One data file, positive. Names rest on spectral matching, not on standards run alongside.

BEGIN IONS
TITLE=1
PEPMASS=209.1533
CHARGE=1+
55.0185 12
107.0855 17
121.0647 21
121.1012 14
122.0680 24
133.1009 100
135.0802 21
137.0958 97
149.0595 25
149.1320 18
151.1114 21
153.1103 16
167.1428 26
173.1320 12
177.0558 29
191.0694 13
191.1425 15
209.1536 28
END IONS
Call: Composition C13H21O2+; not identified further. RT = 7.7 min.
Peaks:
- 209.1536 = C13H21O2+ precursor
- 191.1425 = C13H19O+ (loss of H2O)
- 173.1320 = C13H17+ (loss of 2 H2O)
- 167.1428 = C11H19O+ (loss of C2H2O)
- 151.1114 = C10H15O+ (loss of C3H6O)
- 149.1320 = C11H17+ (loss of C2H4O2)
- 137.0958 = C9H13O+ (loss of C4H8O)
- 135.0802 = C9H11O+ (loss of C4H10O)
- 133.1009 = C10H13+ (loss of C3H8O2)
- 121.1012 = C9H13+ (loss of C4H8O2)
- 121.0647 = C8H9O+ (loss of C5H12O)
- 107.0855 = C8H11+
- 55.0185 = C3H3O+

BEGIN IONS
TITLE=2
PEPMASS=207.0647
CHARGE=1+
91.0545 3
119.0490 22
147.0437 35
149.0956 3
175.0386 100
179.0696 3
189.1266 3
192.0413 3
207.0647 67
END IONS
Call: [M+H-H2O]+, C11H12O5, c1(C=CC(=O)O)cc(OC)c(O)c(OC)c1, Sinapic acid [level 2]. Compound class: Cinnamic acids and derivatives. RT = 7.8 min.
Peaks:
- 207.0647 = C11H11O4+ precursor
- 179.0696 = C10H11O3+ (loss of CO)
- 175.0386 = C10H7O3+ (loss of CH4O)
- 147.0437 = C9H7O2+ coumaroyl acylium
- 119.0490 = C8H7O+ (loss of C3H4O3)
- 91.0545 = C7H7+ benzyl/tropylium

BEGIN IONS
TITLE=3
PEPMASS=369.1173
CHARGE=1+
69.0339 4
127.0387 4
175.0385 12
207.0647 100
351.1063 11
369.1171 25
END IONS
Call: Composition C17H21O9+; not identified further. Likely class: Cinnamic acids and derivatives. RT = 7.9 min.
Peaks:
- 369.1171 = C17H21O9+ precursor
- 351.1063 = C17H19O8+ (loss of H2O)
- 207.0647 = C11H11O4+
- 175.0385 = C10H7O3+
- 127.0387 = C6H7O3+

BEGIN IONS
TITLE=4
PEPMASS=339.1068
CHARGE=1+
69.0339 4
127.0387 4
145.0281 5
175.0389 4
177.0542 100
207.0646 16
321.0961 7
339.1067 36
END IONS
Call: Composition C16H19O8+; not identified further. Likely class: Cinnamic acids and derivatives. RT = 7.9 min.
Peaks:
- 339.1067 = C16H19O8+ precursor
- 321.0961 = C16H17O7+ (loss of H2O)
- 207.0646 = C11H11O4+
- 177.0542 = C10H9O3+
- 145.0281 = C9H5O2+

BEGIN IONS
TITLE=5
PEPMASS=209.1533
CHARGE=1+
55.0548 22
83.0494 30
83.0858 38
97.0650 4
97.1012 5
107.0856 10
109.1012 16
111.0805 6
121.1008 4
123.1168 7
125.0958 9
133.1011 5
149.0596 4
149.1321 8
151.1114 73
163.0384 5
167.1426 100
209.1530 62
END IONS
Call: Composition C13H21O2+; not identified further. RT = 7.9 min.
Peaks:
- 209.1530 = C13H21O2+ precursor
- 167.1426 = C11H19O+ (loss of C2H2O)
- 151.1114 = C10H15O+ (loss of C3H6O)
- 149.1321 = C11H17+ (loss of C2H4O2)
- 133.1011 = C10H13+ (loss of C3H8O2)
- 125.0958 = C8H13O+ (loss of C5H8O)
- 123.1168 = C9H15+ (loss of C4H6O2)
- 121.1008 = C9H13+ (loss of C4H8O2)
- 111.0805 = C7H11O+ (loss of C6H10O)
- 109.1012 = C8H13+
- 107.0856 = C8H11+
- 97.1012 = C7H13+
- 83.0858 = C6H11+
- 83.0494 = C5H7O+
- 55.0548 = C4H7+

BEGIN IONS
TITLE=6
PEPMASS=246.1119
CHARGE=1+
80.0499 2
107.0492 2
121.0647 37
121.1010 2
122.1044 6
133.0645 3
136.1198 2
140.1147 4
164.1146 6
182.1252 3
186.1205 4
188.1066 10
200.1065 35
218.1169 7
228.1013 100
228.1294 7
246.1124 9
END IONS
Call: Composition C14H16NO3+; not identified further. RT = 7.9 min.
Peaks:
- 246.1124 = C14H16NO3+ precursor
- 228.1013 = C14H14NO2+ (loss of H2O)
- 218.1169 = C13H16NO2+ (loss of CO)
- 200.1065 = C13H14NO+ (loss of CH2O2)
- 188.1066 = C12H14NO+ (loss of C2H2O2)
- 121.0647 = C8H9O+

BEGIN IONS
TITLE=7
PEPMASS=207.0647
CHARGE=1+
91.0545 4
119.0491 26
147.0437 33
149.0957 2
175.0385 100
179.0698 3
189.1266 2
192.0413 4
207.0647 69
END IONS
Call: Composition C11H11O4+; not identified further. Likely class: Cinnamic acids and derivatives. RT = 8.0 min.
Peaks:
- 207.0647 = C11H11O4+ precursor
- 175.0385 = C10H7O3+ (loss of CH4O)
- 147.0437 = C9H7O2+ (loss of C2H4O2)
- 119.0491 = C8H7O+ (loss of C3H4O3)

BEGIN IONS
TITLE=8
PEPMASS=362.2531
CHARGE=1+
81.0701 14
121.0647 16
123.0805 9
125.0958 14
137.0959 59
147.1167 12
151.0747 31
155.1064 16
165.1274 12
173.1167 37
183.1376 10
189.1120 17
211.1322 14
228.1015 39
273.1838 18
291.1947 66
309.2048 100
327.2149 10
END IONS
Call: C18H36NO6+; most likely C18H32O6 as [M+NH4]+. No structure assigned. RT = 8.0 min.
Peaks:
- 309.2048 = C18H29O4+ (loss of 2 H2O + NH3)
- 291.1947 = C18H27O3+ (loss of H9NO3)
- 273.1838 = C18H25O2+ (loss of H11NO4)
- 189.1120 = C9H17O4+
- 183.1376 = C11H19O2+
- 173.1167 = C9H17O3+
- 165.1274 = C11H17O+
- 155.1064 = C9H15O2+
- 151.0747 = C9H11O2+
- 147.1167 = C11H15+
- 137.0959 = C9H13O+
- 125.0958 = C8H13O+
- 123.0805 = C8H11O+
- 121.0647 = C8H9O+
- 81.0701 = C6H9+

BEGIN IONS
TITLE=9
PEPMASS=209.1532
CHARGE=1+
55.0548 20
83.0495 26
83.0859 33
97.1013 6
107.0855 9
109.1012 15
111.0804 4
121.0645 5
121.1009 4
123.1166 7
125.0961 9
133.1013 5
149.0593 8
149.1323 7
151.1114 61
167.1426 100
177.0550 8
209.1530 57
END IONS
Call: Composition C13H21O2+; not identified further. RT = 8.1 min.
Peaks:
- 209.1530 = C13H21O2+ precursor
- 167.1426 = C11H19O+ (loss of C2H2O)
- 151.1114 = C10H15O+ (loss of C3H6O)
- 149.1323 = C11H17+ (loss of C2H4O2)
- 133.1013 = C10H13+ (loss of C3H8O2)
- 125.0961 = C8H13O+ (loss of C5H8O)
- 123.1166 = C9H15+ (loss of C4H6O2)
- 121.1009 = C9H13+ (loss of C4H8O2)
- 121.0645 = C8H9O+ (loss of C5H12O)
- 111.0804 = C7H11O+ (loss of C6H10O)
- 109.1012 = C8H13+
- 107.0855 = C8H11+
- 97.1013 = C7H13+
- 83.0859 = C6H11+
- 83.0495 = C5H7O+
- 55.0548 = C4H7+

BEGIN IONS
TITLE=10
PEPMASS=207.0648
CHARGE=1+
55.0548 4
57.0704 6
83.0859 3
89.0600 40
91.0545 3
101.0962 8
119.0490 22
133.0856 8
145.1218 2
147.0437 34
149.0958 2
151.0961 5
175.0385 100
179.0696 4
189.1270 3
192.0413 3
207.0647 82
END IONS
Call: Composition C11H11O4+; not identified further. Likely class: Cinnamic acids and derivatives. RT = 8.2 min.
Peaks:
- 207.0647 = C11H11O4+ precursor
- 175.0385 = C10H7O3+ (loss of CH4O)
- 147.0437 = C9H7O2+ (loss of C2H4O2)
- 119.0490 = C8H7O+ (loss of C3H4O3)

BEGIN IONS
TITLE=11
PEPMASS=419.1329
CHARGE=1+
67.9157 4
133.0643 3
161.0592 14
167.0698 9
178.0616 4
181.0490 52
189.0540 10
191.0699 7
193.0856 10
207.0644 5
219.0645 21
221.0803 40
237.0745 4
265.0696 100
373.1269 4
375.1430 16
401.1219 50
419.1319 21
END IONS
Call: C21H23O9+; most likely C21H22O9 as [M+H]+. No structure assigned. RT = 8.2 min.
Peaks:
- 419.1319 = C21H23O9+ precursor
- 401.1219 = C21H21O8+ (loss of H2O)
- 375.1430 = C20H23O7+ (loss of CO2)
- 373.1269 = C20H21O7+ (loss of CH2O2)
- 265.0696 = C13H13O6+
- 221.0803 = C12H13O4+
- 219.0645 = C12H11O4+
- 207.0644 = C11H11O4+
- 193.0856 = C11H13O3+
- 191.0699 = C11H11O3+
- 189.0540 = C11H9O3+
- 181.0490 = C9H9O4+
- 167.0698 = C9H11O3+
- 161.0592 = C10H9O2+

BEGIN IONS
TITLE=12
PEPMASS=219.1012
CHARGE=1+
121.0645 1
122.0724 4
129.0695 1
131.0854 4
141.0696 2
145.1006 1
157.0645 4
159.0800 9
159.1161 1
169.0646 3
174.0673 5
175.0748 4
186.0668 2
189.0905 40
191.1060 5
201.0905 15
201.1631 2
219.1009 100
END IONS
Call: Composition C13H15O3+; not identified further. RT = 8.2 min.
Peaks:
- 219.1009 = C13H15O3+ precursor
- 201.0905 = C13H13O2+ (loss of H2O)
- 191.1060 = C12H15O2+ (loss of CO)
- 189.0905 = C12H13O2+ (loss of CH2O)
- 175.0748 = C11H11O2+ (loss of C2H4O)
- 174.0673 = C11H10O2+•
- 169.0646 = C12H9O+ (loss of CH6O2)
- 159.0800 = C11H11O+ (loss of C2H4O2)
- 157.0645 = C11H9O+ (loss of C2H6O2)
- 141.0696 = C11H9+ (loss of C2H6O3)
- 131.0854 = C10H11+ (loss of C3H4O3)

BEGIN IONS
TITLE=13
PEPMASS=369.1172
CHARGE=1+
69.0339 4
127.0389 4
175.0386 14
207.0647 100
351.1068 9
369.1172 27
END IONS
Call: Composition C17H21O9+; not identified further. Likely class: Cinnamic acids and derivatives. RT = 8.2 min.
Peaks:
- 369.1172 = C17H21O9+ precursor
- 351.1068 = C17H19O8+ (loss of H2O)
- 207.0647 = C11H11O4+
- 175.0386 = C10H7O3+
- 69.0339 = C4H5O+

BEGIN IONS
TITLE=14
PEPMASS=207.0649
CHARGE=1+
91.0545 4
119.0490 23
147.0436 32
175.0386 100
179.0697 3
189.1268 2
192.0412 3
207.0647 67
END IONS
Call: Composition C11H11O4+; not identified further. Likely class: Cinnamic acids and derivatives. May be an in-source fragment. RT = 8.4 min.
Peaks:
- 207.0647 = C11H11O4+ precursor
- 175.0386 = C10H7O3+ (loss of CH4O)
- 147.0436 = C9H7O2+ (loss of C2H4O2)
- 119.0490 = C8H7O+ (loss of C3H4O3)

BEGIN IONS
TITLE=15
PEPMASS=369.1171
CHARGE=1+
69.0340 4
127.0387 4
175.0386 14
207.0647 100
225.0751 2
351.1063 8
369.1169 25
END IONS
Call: Composition C17H21O9+; not identified further. Likely class: Cinnamic acids and derivatives. RT = 8.4 min.
Peaks:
- 369.1169 = C17H21O9+ precursor
- 351.1063 = C17H19O8+ (loss of H2O)
- 207.0647 = C11H11O4+
- 175.0386 = C10H7O3+
- 127.0387 = C6H7O3+

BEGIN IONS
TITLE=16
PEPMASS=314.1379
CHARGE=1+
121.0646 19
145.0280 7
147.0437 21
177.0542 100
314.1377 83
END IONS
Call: Composition C18H20NO4+; not identified further. Likely class: Phenols. RT = 8.5 min.
Peaks:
- 314.1377 = C18H20NO4+ precursor
- 177.0542 = C10H9O3+
- 147.0437 = C9H7O2+
- 145.0280 = C9H5O2+
- 121.0646 = C8H9O+

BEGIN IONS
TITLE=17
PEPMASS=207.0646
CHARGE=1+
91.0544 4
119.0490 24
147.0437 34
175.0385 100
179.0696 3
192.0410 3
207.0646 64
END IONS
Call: Composition C11H11O4+; not identified further. Likely class: Cinnamic acids and derivatives. RT = 8.6 min.
Peaks:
- 207.0646 = C11H11O4+ precursor
- 175.0385 = C10H7O3+ (loss of CH4O)
- 147.0437 = C9H7O2+ (loss of C2H4O2)
- 119.0490 = C8H7O+ (loss of C3H4O3)

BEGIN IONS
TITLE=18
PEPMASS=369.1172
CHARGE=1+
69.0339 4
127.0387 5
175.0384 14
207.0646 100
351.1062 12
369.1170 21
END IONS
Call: Composition C17H21O9+; not identified further. Likely class: Cinnamic acids and derivatives. RT = 8.6 min.
Peaks:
- 369.1170 = C17H21O9+ precursor
- 351.1062 = C17H19O8+ (loss of H2O)
- 207.0646 = C11H11O4+
- 175.0384 = C10H7O3+
- 127.0387 = C6H7O3+
- 69.0339 = C4H5O+

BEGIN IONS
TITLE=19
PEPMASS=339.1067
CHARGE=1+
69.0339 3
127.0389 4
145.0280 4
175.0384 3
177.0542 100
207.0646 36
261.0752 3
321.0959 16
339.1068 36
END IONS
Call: Composition C16H19O8+; not identified further. RT = 8.6 min.
Peaks:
- 339.1068 = C16H19O8+ precursor
- 321.0959 = C16H17O7+ (loss of H2O)
- 207.0646 = C11H11O4+
- 177.0542 = C10H9O3+
- 145.0280 = C9H5O2+

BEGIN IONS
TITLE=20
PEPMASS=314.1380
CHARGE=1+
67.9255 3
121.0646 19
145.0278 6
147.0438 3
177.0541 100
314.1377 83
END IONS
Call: Composition C18H20NO4+; not identified further. Likely class: Phenols. RT = 8.7 min.
Peaks:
- 314.1377 = C18H20NO4+ precursor
- 177.0541 = C10H9O3+
- 145.0278 = C9H5O2+
- 121.0646 = C8H9O+

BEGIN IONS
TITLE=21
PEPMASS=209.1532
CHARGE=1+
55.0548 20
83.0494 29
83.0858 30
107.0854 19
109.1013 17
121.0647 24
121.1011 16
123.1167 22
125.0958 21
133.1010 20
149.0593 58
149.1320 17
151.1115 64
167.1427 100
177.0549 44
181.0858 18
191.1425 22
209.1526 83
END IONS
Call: C13H21O2+; most likely C13H20O2 as [M+H]+. No structure assigned. RT = 8.7 min.
Chance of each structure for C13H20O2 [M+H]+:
- 0.19 CC(=O)C=CC12OC1(C)CCCC2(C)C
- 0.06 3,3,5-trimethyl-4-[(E)-3-oxobut-1-enyl]cyclohexan-1-one, CC(=O)C=CC1C(C)CC(=O)CC1(C)C
- 0.75 other
Peaks:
- 209.1526 = C13H21O2+ precursor
- 191.1425 = C13H19O+ (loss of H2O)
- 167.1427 = C11H19O+ (loss of C2H2O)
- 151.1115 = C10H15O+ (loss of C3H6O)
- 149.1320 = C11H17+ (loss of C2H4O2)
- 133.1010 = C10H13+ (loss of C3H8O2)
- 125.0958 = C8H13O+ (loss of C5H8O)
- 123.1167 = C9H15+ (loss of C4H6O2)
- 121.1011 = C9H13+ (loss of C4H8O2)
- 121.0647 = C8H9O+ (loss of C5H12O)
- 109.1013 = C8H13+
- 107.0854 = C8H11+
- 83.0858 = C6H11+
- 83.0494 = C5H7O+
- 55.0548 = C4H7+

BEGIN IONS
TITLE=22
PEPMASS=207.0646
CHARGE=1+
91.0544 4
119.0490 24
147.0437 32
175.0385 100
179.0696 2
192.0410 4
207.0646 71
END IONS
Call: Composition C11H11O4+; not identified further. Likely class: Cinnamic acids and derivatives. May be an in-source fragment. RT = 8.8 min.
Peaks:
- 207.0646 = C11H11O4+ precursor
- 175.0385 = C10H7O3+ (loss of CH4O)
- 147.0437 = C9H7O2+ (loss of C2H4O2)
- 119.0490 = C8H7O+ (loss of C3H4O3)
- 91.0544 = C7H7+

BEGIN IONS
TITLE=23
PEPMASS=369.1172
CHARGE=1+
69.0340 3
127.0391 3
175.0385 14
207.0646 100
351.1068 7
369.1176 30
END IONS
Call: Composition C17H21O9+; not identified further. Likely class: Cinnamic acids and derivatives. RT = 8.8 min.
Peaks:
- 369.1176 = C17H21O9+ precursor
- 351.1068 = C17H19O8+ (loss of H2O)
- 207.0646 = C11H11O4+
- 175.0385 = C10H7O3+

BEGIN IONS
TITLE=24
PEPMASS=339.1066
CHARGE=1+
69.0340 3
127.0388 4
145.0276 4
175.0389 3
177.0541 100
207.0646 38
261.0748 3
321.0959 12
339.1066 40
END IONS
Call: Composition C16H19O8+; not identified further. RT = 8.8 min.
Peaks:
- 339.1066 = C16H19O8+ precursor
- 321.0959 = C16H17O7+ (loss of H2O)
- 207.0646 = C11H11O4+
- 177.0541 = C10H9O3+
- 145.0276 = C9H5O2+
- 127.0388 = C6H7O3+

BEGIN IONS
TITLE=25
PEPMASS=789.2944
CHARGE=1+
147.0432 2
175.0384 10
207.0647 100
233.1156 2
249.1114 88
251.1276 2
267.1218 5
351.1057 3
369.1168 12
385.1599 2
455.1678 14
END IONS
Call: C39H49O17+; most likely C39H48O17 as [M+H]+. No structure assigned. Likely class: Lignan glycosides. RT = 8.8 min.
Chance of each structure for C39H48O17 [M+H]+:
- 0.48 COc1cc(C=CC(=O)OCC2OC(OCC3C(CO)Cc4cc(OC)c(O)c(OC)c4C3c3cc(OC)c(O)c(OC)c3)C(O)C(O)C2O)cc(OC)c1O
- 0.06 COc1cc(C=CC(=O)OCC2OC(OCC3C(Cc4cc(OC)c(O)c(OC)c4)COC3c3cc(OC)c(O)c(OC)c3)C(O)C(O)C2O)cc(OC)c1O
- 0.06 COc1cc(C=CC(=O)OCC2OC(OCC3C(OC)Cc4cc(OC)c(O)c(OC)c4C3c3cc(OC)c(O)c(OC)c3)C(O)C(O)C2O)cc(OC)c1O
- 0.40 other
Peaks:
- 369.1168 = C17H21O9+
- 267.1218 = C14H19O5+
- 249.1114 = C14H17O4+
- 207.0647 = C11H11O4+
- 175.0384 = C10H7O3+

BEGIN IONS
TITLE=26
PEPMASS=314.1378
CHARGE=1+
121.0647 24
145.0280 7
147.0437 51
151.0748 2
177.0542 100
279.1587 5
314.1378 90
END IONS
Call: Composition C18H20NO4+; not identified further. RT = 8.9 min.
Peaks:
- 314.1378 = C18H20NO4+ precursor
- 177.0542 = C10H9O3+
- 147.0437 = C9H7O2+
- 145.0280 = C9H5O2+
- 121.0647 = C8H9O+

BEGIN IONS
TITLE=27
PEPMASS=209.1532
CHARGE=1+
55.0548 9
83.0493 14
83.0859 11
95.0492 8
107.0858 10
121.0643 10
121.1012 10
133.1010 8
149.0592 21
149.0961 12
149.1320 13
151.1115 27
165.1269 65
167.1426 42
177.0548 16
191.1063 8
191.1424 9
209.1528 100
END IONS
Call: Composition C13H21O2+; not identified further. RT = 8.9 min.
Peaks:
- 209.1528 = C13H21O2+ precursor
- 191.1424 = C13H19O+ (loss of H2O)
- 167.1426 = C11H19O+ (loss of C2H2O)
- 165.1269 = C11H17O+ (loss of C2H4O)
- 151.1115 = C10H15O+ (loss of C3H6O)
- 149.1320 = C11H17+ (loss of C2H4O2)
- 149.0961 = C10H13O+ (loss of C3H8O)
- 133.1010 = C10H13+ (loss of C3H8O2)
- 121.1012 = C9H13+ (loss of C4H8O2)
- 121.0643 = C8H9O+ (loss of C5H12O)
- 107.0858 = C8H11+
- 95.0492 = C6H7O+
- 83.0859 = C6H11+
- 83.0493 = C5H7O+
- 55.0548 = C4H7+

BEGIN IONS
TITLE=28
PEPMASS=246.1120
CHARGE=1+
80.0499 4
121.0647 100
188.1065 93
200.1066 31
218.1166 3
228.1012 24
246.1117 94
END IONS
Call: Composition C14H16NO3+; not identified further. RT = 9.0 min.
Peaks:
- 246.1117 = C14H16NO3+ precursor
- 228.1012 = C14H14NO2+ (loss of H2O)
- 200.1066 = C13H14NO+ (loss of CH2O2)
- 188.1065 = C12H14NO+ (loss of C2H2O2)
- 121.0647 = C8H9O+
- 80.0499 = C5H6N+

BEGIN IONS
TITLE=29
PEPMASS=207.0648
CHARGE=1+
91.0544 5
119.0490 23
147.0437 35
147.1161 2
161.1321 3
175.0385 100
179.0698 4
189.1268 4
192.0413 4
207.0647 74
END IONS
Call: Composition C11H11O4+; not identified further. Likely class: Cinnamic acids and derivatives. May be an in-source fragment. RT = 9.0 min.
Peaks:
- 207.0647 = C11H11O4+ precursor
- 179.0698 = C10H11O3+ (loss of CO)
- 175.0385 = C10H7O3+ (loss of CH4O)
- 147.0437 = C9H7O2+ (loss of C2H4O2)
- 119.0490 = C8H7O+ (loss of C3H4O3)
- 91.0544 = C7H7+

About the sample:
Organism: Solanum cladotrichum
MS platform: Q Exactive Plus
Preparation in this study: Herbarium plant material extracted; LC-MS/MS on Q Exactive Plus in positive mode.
Study design: Herbarium leaf specimens from 15 Solanum species were profiled by untargeted LC-MS/MS. The design is a survey of species chemistry, with no treatment groups.
Method: positive mode, Q Exactive Plus
Material: herbarium plant specimen
Study: RFA Herbarium Solanum samples 2018
Accession: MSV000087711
